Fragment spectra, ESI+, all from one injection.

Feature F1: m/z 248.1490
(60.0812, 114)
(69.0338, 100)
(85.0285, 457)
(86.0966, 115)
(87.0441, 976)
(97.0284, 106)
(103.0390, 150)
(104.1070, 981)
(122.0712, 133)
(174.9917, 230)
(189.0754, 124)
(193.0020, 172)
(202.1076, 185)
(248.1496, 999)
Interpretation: [M+H]+ of CAR 4:0;O, C11H21NO5 (rule-based lipid annotation). The places of the oxygens and of any double bond are not determined. Elutes at 21 s.
Peak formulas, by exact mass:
- m/z 248.1496 C11H22NO5+ precursor
- m/z 202.1076 C9H16NO4+ (C2H6O lost)
- m/z 189.0754 C8H13O5+ (C3H9N lost)
- m/z 104.1070 C5H14NO+ (C6H8O4 lost)
- m/z 103.0390 C4H7O3+ (C7H15NO2 lost)
- m/z 97.0284 C5H5O2+ (C6H17NO3 lost)
- m/z 87.0441 C4H7O2+ (C7H15NO3 lost)
- m/z 86.0966 C5H12N+ (C6H10O5 lost)
- m/z 85.0285 C4H5O2+ (C7H17NO3 lost)
- m/z 69.0338 C4H5O+ (C7H17NO4 lost)
- m/z 60.0812 C3H10N+ (C8H12O5 lost)

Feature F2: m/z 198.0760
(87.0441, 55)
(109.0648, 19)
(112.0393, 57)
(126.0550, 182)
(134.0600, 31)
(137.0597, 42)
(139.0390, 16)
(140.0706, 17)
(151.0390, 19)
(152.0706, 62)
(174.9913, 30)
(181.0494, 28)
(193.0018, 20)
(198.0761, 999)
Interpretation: Likely formula C9H11NO4 ([M+H]+, ion C9H12NO4+). Elutes at 23 s.
Peak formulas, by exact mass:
- m/z 198.0761 C9H12NO4+ precursor
- m/z 181.0494 C9H9O4+ (NH3 lost)
- m/z 152.0706 C8H10NO2+ (CH2O2 lost)
- m/z 151.0390 C8H7O3+ (CH5NO lost)
- m/z 140.0706 C7H10NO2+ (C2H2O2 lost)
- m/z 139.0390 C7H7O3+ (C2H5NO lost)
- m/z 137.0597 C8H9O2+ (CH3NO2 lost)
- m/z 134.0600 C8H8NO+ (CH2O2 + H2O lost)
- m/z 126.0550 C6H8NO2+ (C3H4O2 lost)
- m/z 112.0393 C5H6NO2+ (C4H6O2 lost)
- m/z 109.0648 C7H9O+ (C2H3NO3 lost)
- m/z 87.0441 C4H7O2+ (C5H5NO2 lost)

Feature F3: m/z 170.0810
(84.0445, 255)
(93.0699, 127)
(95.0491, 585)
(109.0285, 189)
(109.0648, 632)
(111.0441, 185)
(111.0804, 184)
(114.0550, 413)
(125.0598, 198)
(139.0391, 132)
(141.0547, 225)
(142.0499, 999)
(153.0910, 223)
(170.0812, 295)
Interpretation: Ion formula C8H12NO3+; adduct and structure open. Elutes at 24 s.
Peak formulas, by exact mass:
- m/z 170.0812 C8H12NO3+ precursor
- m/z 142.0499 C6H8NO3+ (C2H4 lost)
- m/z 141.0547 C7H9O3+ (CH3N lost)
- m/z 139.0391 C7H7O3+ (CH5N lost)
- m/z 125.0598 C7H9O2+ (CH3NO lost)
- m/z 114.0550 C5H8NO2+ (C3H4O lost)
- m/z 111.0804 C7H11O+ (CHNO2 lost)
- m/z 111.0441 C6H7O2+ (C2H5NO lost)
- m/z 109.0648 C7H9O+ (CH3NO2 lost)
- m/z 109.0285 C6H5O2+ (C2H7NO lost)
- m/z 95.0491 C6H7O+ (C2H5NO2 lost)
- m/z 93.0699 C7H9+ (CH3NO3 lost)
- m/z 84.0445 C4H6NO+ (C4H6O2 lost)

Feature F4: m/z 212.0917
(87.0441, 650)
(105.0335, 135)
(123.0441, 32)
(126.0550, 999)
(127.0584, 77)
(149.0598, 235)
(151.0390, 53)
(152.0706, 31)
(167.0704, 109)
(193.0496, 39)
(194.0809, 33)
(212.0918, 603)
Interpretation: Ion formula C10H14NO4+; adduct and structure open. Elutes at 24 s.
Peak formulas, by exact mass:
- m/z 212.0918 C10H14NO4+ precursor
- m/z 167.0704 C9H11O3+ (CH3NO lost)
- m/z 151.0390 C8H7O3+ (C2H7NO lost)
- m/z 149.0598 C9H9O2+ (CH5NO2 lost)
- m/z 126.0550 C6H8NO2+ (C4H6O2 lost)
- m/z 105.0335 C7H5O+ (C3H9NO3 lost)
- m/z 87.0441 C4H7O2+ (C6H7NO2 lost)

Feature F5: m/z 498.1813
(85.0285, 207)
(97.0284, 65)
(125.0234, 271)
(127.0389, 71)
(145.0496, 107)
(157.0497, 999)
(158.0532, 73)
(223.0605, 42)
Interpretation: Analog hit: Orcinol gentiobioside | Cc1cc(O)cc(OC2OC(COC3OC(CO)C(O)C(O)C3O)C(O)C(O)C2O)c1 | [M+NH4]+ | delta +31.9898 | +O2. Likely C19H28O14, observed as [M+NH4]+. Reads as two more oxygens. The scaffold is a hypothesis. Elutes at 25 s.
Peak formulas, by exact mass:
- m/z 223.0605 C11H11O5+
- m/z 157.0497 C7H9O4+
- m/z 145.0496 C6H9O4+
- m/z 127.0389 C6H7O3+
- m/z 97.0284 C5H5O2+
- m/z 85.0285 C4H5O2+

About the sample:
Organism: Homo sapiens
MS platform: Q Exactive
Study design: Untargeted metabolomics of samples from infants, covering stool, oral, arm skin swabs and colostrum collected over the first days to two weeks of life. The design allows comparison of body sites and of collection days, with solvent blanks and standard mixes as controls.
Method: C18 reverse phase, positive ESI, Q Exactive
Time: day 8
Material: oral cavity swab
Extract: ethanol-water (9:1)
Repository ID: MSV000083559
